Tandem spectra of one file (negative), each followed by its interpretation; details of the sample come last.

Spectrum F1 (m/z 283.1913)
283.1931:100 = C16H27O4- (precursor)
239.2022:46 = C15H27O2- (CO2 lost)
83.0501:40 = C5H7O-
81.0342:39 = C5H5O-
57.0347:36 = C3H5O-
171.8415:27
128.9481:25
Which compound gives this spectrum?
Composition C16H27O4-; not identified further. (p = 1.00). RT 7.7 min. Energy setting: 30.

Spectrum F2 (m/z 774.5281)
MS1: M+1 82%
293.2124:100 = C18H29O3-
279.2320:81 = C18H31O2-
283.2642:48 = C18H35O2-
213.1865:35 = C13H25O2-
700.4918:20 = C38H71NO8P- (C3H6O2 lost)
223.1357:16 = C16H17N-•
251.2006:11
140.0120:9 = C2H7NO4P-
686.4419:9 = C36H65NO9P- (C5H12O lost)
188.9170:9
192.9320:8
What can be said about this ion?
PC 13:0_18:2, C39H74NO8P, [M+CH3COO]-; phosphatidylcholine by its class-specific fragments. RT 7.7 min. Energy setting: 30.

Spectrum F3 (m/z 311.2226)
311.2223:100 = C18H31O4- (precursor)
223.2071:72 = C15H27O- (C3H4O3 lost)
267.1960:57 = C16H27O3- (C2H4O lost)
108.1379:29
What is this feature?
Composition C18H31O4-; not identified further. (p = 0.94). RT 7.7 min. Energy setting: 30.

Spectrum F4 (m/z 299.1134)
59.0139:100 = C2H3O2-
87.0088:39 = C3H3O3-
71.9613:31
Identity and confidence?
Composition C14H19O7-; not identified further. (p = 0.91). RT 7.7 min. Energy setting: 30.

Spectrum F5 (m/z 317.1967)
59.0138:100 = C2H3O2-
87.0089:70 = C3H3O3-
99.0452:59 = C5H7O2-
57.0346:44 = C3H5O-
317.1997:44 = C16H29O6- (precursor)
143.0713:30 = C7H11O3-
257.1395:28 = C13H21O5- (C3H8O lost)
168.0503:19
55.9647:17
192.0244:16
74.0770:15
Which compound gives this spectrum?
Composition C16H29O6-; not identified further. (p = 0.98). RT 7.7 min. Energy setting: 30.

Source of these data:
Sample origin: Caenorhabditis elegans
Mass spectrometer: Thermo Orbitrap ID-X Tribrid
Study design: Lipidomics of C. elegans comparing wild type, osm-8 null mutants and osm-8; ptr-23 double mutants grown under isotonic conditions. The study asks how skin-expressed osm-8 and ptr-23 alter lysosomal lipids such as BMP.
Material: whole worms (day 1 adults)
Time: day 1 adult
Genotype: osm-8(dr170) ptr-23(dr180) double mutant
Medium: NGM plates with OP50, 51 mM NaCl
Method: negative mode lipidomics, C18
Title: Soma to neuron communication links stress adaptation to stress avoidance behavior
